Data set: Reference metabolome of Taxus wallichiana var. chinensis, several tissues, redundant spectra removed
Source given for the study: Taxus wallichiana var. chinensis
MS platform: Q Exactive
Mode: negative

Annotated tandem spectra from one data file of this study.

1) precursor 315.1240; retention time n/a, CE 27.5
- 300.101  1000 "C17H16O5-•"
- 315.124  925 "precursor"
- 255.066  222 "C15H11O4-"
- 269.082  164 "C16H13O4-"
- 299.092  83 "C17H15O5-"
- 283.098  67 "C17H15O4-"
- 153.056  54 "C8H9O3-"
- 121.029  45 "C7H5O2-"
- 123.045  37
Annotation: Likely formula C18H20O5 ([M-H]-, ion C18H19O5-).

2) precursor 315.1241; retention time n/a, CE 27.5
- 300.100  1000 "C17H16O5-•"
- 315.124  980 "precursor"
- 255.066  202 "C15H11O4-"
- 269.082  181 "C16H13O4-"
- 299.093  79 "C17H15O5-"
- 283.097  55 "C17H15O4-"
- 121.029  40
- 241.050  28 "C14H9O4-"
Annotation: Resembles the [M-H]- spectrum of Isolariciresinol (COc1cc(C2c3cc(O)c(OC)cc3CC(CO)C2CO)ccc1O, m/z 359.1500); the precursor differs by -C2H4O. That gives C18H20O5 ([M-H]-). The link is tentative.

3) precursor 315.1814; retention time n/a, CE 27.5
- 59.014  1000 "C2H3O2-"
- 237.149  40 "C14H21O3-"
- 255.160  29
Annotation: Composition C16H27O6-; not identified further.

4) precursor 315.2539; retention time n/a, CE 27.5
- 315.254  1000 "precursor"
- 297.244  144 "C18H33O3-"
- 313.238  89
- 141.128  41 "C9H17O-"
- 127.113  35 "C8H15O-"
- 171.102  32 "C9H15O3-"
- 279.233  29 "C18H31O2-"
- 171.139  25 "C10H19O2-"
- 95.050  18
- 155.108  18 "C9H15O2-"
- 143.107  10
- 201.113  9 "C10H17O4-"
- 278.114  7
- 239.238  6
Annotation: C18H36O4, seen as [M-H]-. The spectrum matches 9,10-Dihydroxystearic acid, CCCCCCCCC(O)C(O)CCCCCCCC(=O)O (MSI level 2). In shorthand, FA 18:0;O2. Chain, branch and double-bond positions are not determined.

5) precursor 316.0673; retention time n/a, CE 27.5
- 154.015  1000 "C6H4NO4-"
- 316.067  230 "precursor"
- 153.007  21
Annotation: Likely formula C12H15NO9 ([M-H]-, ion C12H14NO9-). Likely class: Organooxygen compounds.
Chance of each structure for C12H15NO9 [M-H]-: 7% O=[N+]([O-])c1ccc(O)c(OC2OC(CO)C(O)C(O)C2O)c1 (in silico); 6% O=[N+]([O-])c1ccc(OC2OC(CO)C(O)C(O)C2O)c(O)c1 (in silico); 87% none of these

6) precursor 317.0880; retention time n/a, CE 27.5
- 155.035  1000 "C7H7O4-"
- 140.012  683 "C6H4O4-•"
- 317.089  170 "precursor"
- 139.004  118
- 154.027  51
- 111.045  37
Annotation: Likely formula C13H18O9 ([M-H]-, ion C13H17O9-). Likely class: Organooxygen compounds.

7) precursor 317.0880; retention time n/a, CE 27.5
- 155.035  1000 "C7H7O4-"
- 140.012  683 "C6H4O4-•"
- 317.089  170 "precursor"
- 139.004  118
- 154.027  51
- 111.045  37
Annotation: Likely formula C13H18O9 ([M-H]-, ion C13H17O9-).

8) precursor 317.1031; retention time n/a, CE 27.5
- 287.092  1000 "C16H15O5-"
- 317.103  694 "precursor"
- 123.009  630
- 273.041  492 "C14H9O6-"
- 108.022  461 "C6H4O2-•"
- 123.045  406 "C7H7O2-"
- 272.068  291 "C15H12O5-•"
- 124.017  287 "C6H4O3-•"
- 258.017  277
- 136.017  255 "C7H4O3-•"
- 230.022  146
- 162.032  112 "C9H6O3-•"
- 257.045  110 "C14H9O5-"
- 109.030  69 "C6H5O2-"
Annotation: Likely formula C17H18O6 ([M-H]-, ion C17H17O6-).
Chance of each structure for C17H18O6 [M-H]-: 46% Erone, COc1cc(C(=O)C(CO)Oc2ccccc2OC)ccc1O; 11% COc1cc(C(=O)C(CO)c2ccc(O)c(OC)c2)ccc1O; 43% none of these

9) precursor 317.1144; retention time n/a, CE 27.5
- 317.114  1000 "precursor"
- 167.059  876 "C8H9NO3-•"
- 106.066  800 "C7H8N-"
- 273.125  400 "C15H17N2O3-"
- 255.114  313 "C15H15N2O2-"
- 230.118  271 "C14H16NO2-"
- 152.035  216 "C7H6NO3-"
- 140.072  148 "C7H10NO2-"
- 186.129  144 "C13H16N-"
- 201.081  143 "C12H11NO2-•"
- 138.056  132 "C7H8NO2-"
- 166.051  102 "C8H8NO3-"
- 150.056  98 "C8H8NO2-"
- 215.095  95 "C13H13NO2-•"
Annotation: Likely formula C16H18N2O5 ([M-H]-, ion C16H17N2O5-).

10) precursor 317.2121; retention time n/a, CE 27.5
- 317.212  1000 "precursor"
- 299.202  103 "C20H27O2-"
- 271.207  70 "C19H27O-"
- 60.994  5 "CHO3-"
- 269.193  5
- 279.703  5
- 297.839  5
Annotation: Composition C20H29O3-; not identified further.

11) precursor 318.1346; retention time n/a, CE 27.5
- 114.092  1000 "C6H12NO-"
- 318.135  583 "precursor"
- 71.014  145 "C3H3O2-"
- 87.009  72 "C3H3O3-"
- 115.004  40 "C4H3O4-"
- 131.050  40 "C9H7O-"
- 59.014  21
- 159.046  20
Annotation: Likely formula C17H21NO5 ([M-H]-, ion C17H20NO5-).

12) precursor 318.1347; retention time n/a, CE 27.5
- 114.092  1000 "C6H12NO-"
- 318.135  594 "precursor"
- 71.014  166 "C3H3O2-"
- 87.009  72 "C3H3O3-"
- 115.004  54 "C4H3O4-"
- 131.050  53 "C9H7O-"
- 59.014  39
- 115.076  26
Annotation: Likely formula C17H21NO5 ([M-H]-, ion C17H20NO5-).

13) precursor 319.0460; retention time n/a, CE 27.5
- 193.014  1000 "C9H5O5-"
- 125.024  934 "C6H5O3-"
- 137.024  400 "C7H5O3-"
- 175.004  213
- 151.004  169
- 301.072  165
- 191.036  151 "C10H7O4-"
- 153.020  118 "C7H5O4-"
- 165.019  107 "C8H5O4-"
- 109.029  104 "C6H5O2-"
- 167.035  104 "C8H7O4-"
- 178.998  102
- 301.035  100 "C15H9O7-"
- 286.047  99
Annotation: Composition C15H11O8-; not identified further.

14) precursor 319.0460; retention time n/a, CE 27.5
- 177.020  1000 "C9H5O4-"
- 319.046  906 "precursor"
- 141.020  826 "C6H5O4-"
- 125.024  650 "C6H5O3-"
- 191.035  622 "C10H7O4-"
- 217.014  598
- 153.019  524 "C7H5O4-"
- 193.014  413 "C9H5O5-"
- 137.025  406 "C7H5O3-"
- 233.046  357 "C12H9O5-"
- 301.035  309 "C15H9O7-"
- 165.019  238 "C8H5O4-"
- 215.034  238
- 138.033  200 "C7H6O3-•"
Annotation: Likely formula C15H12O8 ([M-H]-, ion C15H11O8-).

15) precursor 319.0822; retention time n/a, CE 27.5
- 119.050  1000 "C8H7O-"
- 163.040  975 "C9H7O3-"
- 93.035  364 "C6H5O-"
- 137.024  310 "C7H5O3-"
- 319.083  302 "precursor"
- 145.030  251 "C9H5O2-"
- 155.035  202 "C7H7O4-"
- 59.014  104
- 111.045  97 "C6H7O2-"
- 83.050  44 "C5H7O-"
- 117.034  20 "C8H5O-"
Annotation: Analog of Dattelic acid (O=C(C=Cc1ccc(O)c(O)c1)OC1CC(C(=O)O)=CC(O)C1O); mass difference -15.9949, -O. Formula C16H16O7, [M-H]-. Likely change: one oxygen fewer (a deoxy form).

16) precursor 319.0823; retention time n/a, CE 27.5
- 163.040  1000 "C9H7O3-"
- 119.050  988 "C8H7O-"
- 319.082  386 "precursor"
- 137.024  362 "C7H5O3-"
- 93.034  342 "C6H5O-"
- 145.030  230 "C9H5O2-"
- 155.035  173 "C7H7O4-"
- 111.045  153 "C6H7O2-"
- 83.050  68 "C5H7O-"
- 117.035  24 "C8H5O-"
- 59.014  23
Annotation: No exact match. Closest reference: Dattelic acid, O=C(C=Cc1ccc(O)c(O)c1)OC1CC(C(=O)O)=CC(O)C1O ([M-H]- 335.0772), shifted by -15.9949 (-O). Ion C16H15O7-, neutral C16H16O7. Reads as one oxygen fewer (a deoxy form).

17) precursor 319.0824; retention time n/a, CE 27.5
- 319.082  1000 "precursor"
- 137.024  660 "C7H5O3-"
- 166.027  580 "C8H6O4-•"
- 138.032  489 "C7H6O3-•"
- 125.025  280 "C6H5O3-"
- 93.034  220 "C6H5O-"
- 165.019  174 "C8H5O4-"
- 218.059  157 "C12H10O4-•"
- 260.069  153 "C14H12O5-•"
- 139.040  135 "C7H7O3-"
- 173.045  133 "C7H9O5-"
- 124.016  114 "C6H4O3-•"
- 217.050  111 "C12H9O4-"
- 179.035  96 "C9H7O4-"
Annotation: Composition C16H15O7-; not identified further.

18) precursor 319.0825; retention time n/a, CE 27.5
- 125.024  1000 "C6H5O3-"
- 165.019  406 "C8H5O4-"
- 164.012  257
- 161.024  251 "C9H5O3-"
- 197.045  140 "C9H9O5-"
- 319.082  122 "precursor"
- 287.057  84 "C15H11O6-"
- 137.024  83 "C7H5O3-"
- 57.034  65 "C3H5O-"
- 121.030  44 "C7H5O2-"
- 109.029  43 "C6H5O2-"
- 177.019  33
- 275.056  32
Annotation: Composition C16H15O7-; not identified further.

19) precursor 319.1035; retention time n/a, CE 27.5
- 113.061  1000 "C6H9O2-"
- 157.051  934 "C7H9O4-"
- 137.061  714 "C8H9O2-"
- 59.014  348 "C2H3O2-"
- 259.082  307 "C11H15O7-"
- 127.076  251 "C7H11O2-"
- 123.082  192 "C8H11O-"
- 95.050  186 "C6H7O-"
- 71.014  175 "C3H3O2-"
- 167.070  149
- 149.061  148 "C9H9O2-"
- 229.071  146 "C10H13O6-"
- 109.066  144 "C7H9O-"
- 197.083  125 "C10H13O4-"
Annotation: Composition C13H19O9-; not identified further.

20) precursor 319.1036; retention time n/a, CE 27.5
- 175.025  1000 "C6H7O6-"
- 115.004  746 "C4H3O4-"
- 319.104  585 "precursor"
- 161.082  273 "C7H13O4-"
- 71.014  197 "C3H3O2-"
- 87.009  140 "C3H3O3-"
- 59.014  118 "C2H3O2-"
- 117.056  87 "C5H9O3-"
- 85.029  38
- 99.045  37
- 113.024  20
Annotation: Likely formula C13H20O9 ([M-H]-, ion C13H19O9-).

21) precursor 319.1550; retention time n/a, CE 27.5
- 319.155  1000 "precursor"
- 229.123  45 "C15H17O2-"
- 205.124  27 "C13H17O2-"
- 203.108  17 "C13H15O2-"
- 245.118  9 "C15H17O3-"
- 233.118  8 "C14H17O3-"
- 255.139  7 "C17H19O2-"
- 114.093  5
- 163.076  5 "C10H11O2-"
- 215.108  5 "C14H15O2-"
- 232.113  5
- 271.134  5 "C17H19O3-"
- 289.145  5 "C17H21O4-"
Annotation: Composition C18H23O5-; not identified further.

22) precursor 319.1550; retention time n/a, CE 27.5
- 319.155  1000 "precursor"
- 229.123  51 "C15H17O2-"
- 205.123  35 "C13H17O2-"
- 203.108  9 "C13H15O2-"
- 245.118  9 "C15H17O3-"
- 201.128  7 "C14H17O-"
- 227.108  7 "C15H15O2-"
- 215.108  6 "C14H15O2-"
- 271.134  6 "C17H19O3-"
- 153.056  5 "C8H9O3-"
- 233.118  5 "C14H17O3-"
- 238.085  5
- 289.145  5 "C17H21O4-"
Annotation: Composition C18H23O5-; not identified further.

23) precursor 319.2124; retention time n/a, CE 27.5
- 319.213  1000 "precursor"
- 59.014  791 "C2H3O2-"
- 259.191  79 "C14H27O4-"
- 221.155  77 "C14H21O2-"
- 239.166  45 "C14H23O3-"
- 275.166  40
- 257.176  32 "C14H25O4-"
- 109.066  28
- 255.197  27
- 242.131  25
Annotation: Likely formula C16H32O6 ([M-H]-, ion C16H31O6-).
Chance of each structure for C16H32O6 [M-H]-: 13% O=C(O)CC(O)CCCCCC(O)C(O)CCCCCCO (in silico); 87% none of these

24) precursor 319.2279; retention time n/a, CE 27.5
- 319.228  1000 "precursor"
- 301.217  288 "C20H29O2-"
- 261.186  254 "C17H25O2-"
- 59.014  105 "C2H3O2-"
- 71.050  71 "C4H7O-"
- 257.229  24
- 71.014  23
- 83.050  21
- 275.239  21 "C19H31O-"
- 249.186  19
- 114.887  12
- 80.965  11
- 94.042  11
- 143.869  11
Annotation: [M-H]- of C20H32O3. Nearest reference: FA 20:4;O; the fit is partial. Class: fatty acid.

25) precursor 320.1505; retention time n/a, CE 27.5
- 190.124  1000 "C12H16NO-"
- 320.151  286 "precursor"
- 134.098  245 "C9H12N-"
- 276.160  167 "C16H22NO3-"
- 232.171  24
- 302.141  20
Annotation: Likely formula C17H23NO5 ([M-H]-, ion C17H22NO5-). Likely class: Carboxylic acids and derivatives.

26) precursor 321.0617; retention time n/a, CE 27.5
- 321.062  1000 "precursor"
- 289.036  805 "C14H9O7-"
- 191.035  469 "C10H7O4-"
- 227.036  364 "C13H7O4-"
- 245.046  264 "C13H9O5-"
- 125.024  254 "C6H5O3-"
- 217.050  161 "C12H9O4-"
- 177.019  157 "C9H5O4-"
- 137.024  149 "C7H5O3-"
- 189.019  132
- 199.040  127 "C12H7O3-"
- 206.022  126 "C10H6O5-•"
- 109.029  125 "C6H5O2-"
- 190.027  125 "C10H6O4-•"
Annotation: Likely formula C15H14O8 ([M-H]-, ion C15H13O8-).

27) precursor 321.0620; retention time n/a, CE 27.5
- 233.082  1000 "C13H13O4-"
- 215.071  760 "C13H11O3-"
- 277.072  651 "C14H13O6-"
- 321.062  551 "precursor"
- 167.034  355 "C8H7O4-"
- 259.062  300 "C14H11O5-"
- 125.025  273 "C6H5O3-"
- 109.029  270 "C6H5O2-"
- 173.061  265 "C11H9O2-"
- 147.082  244
- 149.061  220 "C9H9O2-"
- 191.071  213 "C11H11O3-"
- 227.035  200 "C13H7O4-"
- 137.024  187 "C7H5O3-"
Annotation: Likely formula C15H14O8 ([M-H]-, ion C15H13O8-).
Chance of each structure for C15H14O8 [M-H]-: 19% O=C(O)CC1OC(=O)C=C1C1Oc2cc(O)cc(O)c2CC1O; 17% O=C(O)CC12OC(=O)CC1OC1Cc3c(O)cc(O)cc3OC12; 6% O=C1C=C(C2Oc3cc(O)cc(O)c3CC2O)CC(C(=O)O)O1; 58% none of these

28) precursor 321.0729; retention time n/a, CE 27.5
- 321.073  1000 "precursor"
- 144.046  710 "C9H6NO-"
- 187.052  497 "C10H7N2O2-"
- 115.004  465 "C4H3O4-"
- 259.073  322 "C13H11N2O4-"
- 71.014  308 "C3H3O2-"
- 88.040  294 "C3H6NO2-"
- 303.062  177 "C14H11N2O6-"
- 132.031  172 "C4H6NO4-"
- 59.014  147 "C2H3O2-"
- 174.041  147 "C6H8NO5-"
- 97.066  133 "C6H9O-"
- 146.025  102
- 241.062  88 "C13H9N2O3-"
Annotation: Likely formula C14H14N2O7 ([M-H]-, ion C14H13N2O7-). Likely class: Carboxylic acids and derivatives.
Chance of each structure for C14H14N2O7 [M-H]-: 45% O=C(O)CC(NC(=O)CC1(O)C(=O)Nc2ccccc21)C(=O)O; 55% none of these

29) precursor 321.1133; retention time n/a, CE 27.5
- 321.113  1000 "precursor"
- 306.090  676 "C19H14O4-•"
- 291.066  72 "C18H11O4-"
- 278.095  32
Annotation: Likely formula C20H18O4 ([M-H]-, ion C20H17O4-).
Chance of each structure for C20H18O4 [M-H]-: 25% 4''-Deoxyterphenyllin, COc1cc(-c2ccccc2)c(OC)c(O)c1-c1ccc(O)cc1; 75% none of these

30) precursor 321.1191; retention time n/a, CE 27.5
- 321.119  1000 "precursor"
- 59.014  715 "C2H3O2-"
- 71.014  386 "C3H3O2-"
- 89.024  363 "C3H5O3-"
- 101.024  279 "C4H5O3-"
- 113.024  188 "C5H5O3-"
- 85.029  155 "C4H5O2-"
- 119.035  112 "C4H7O4-"
- 73.029  59 "C3H5O2-"
- 161.045  50 "C6H9O5-"
- 95.014  47 "C5H3O2-"
- 83.014  25
- 87.009  21
- 144.046  21
Annotation: Composition C13H21O9-; not identified further.

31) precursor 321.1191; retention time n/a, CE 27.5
- 159.066  1000 "C7H11O4-"
- 97.066  437 "C6H9O-"
- 115.076  148 "C6H11O2-"
- 261.098  90 "C11H17O7-"
- 201.077  75 "C9H13O5-"
- 183.066  51 "C9H11O4-"
- 139.077  49 "C8H11O2-"
- 321.119  35 "precursor"
- 231.087  33
- 101.024  29
- 141.055  27
- 155.071  20
Annotation: Composition C13H21O9-; not identified further.

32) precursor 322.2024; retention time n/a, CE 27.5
- 130.087  1000 "C6H12NO2-"
- 322.202  431 "precursor"
- 128.108  90 "C7H14NO-"
Annotation: Composition C18H28NO4-; not identified further. Likely class: Carboxylic acids and derivatives.

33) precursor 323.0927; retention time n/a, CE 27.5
- 323.092  1000 "precursor"
- 308.069  698 "C18H12O5-•"
- 280.074  599 "C17H12O4-•"
- 265.051  336 "C16H9O4-"
- 293.045  147 "C17H9O5-"
- 307.061  137 "C18H11O5-"
- 280.110  136
- 243.139  73
- 213.128  58
- 308.102  32
- 59.014  26
- 280.045  26
- 96.960  19
- 124.941  17
Annotation: Likely formula C19H16O5 ([M-H]-, ion C19H15O5-).
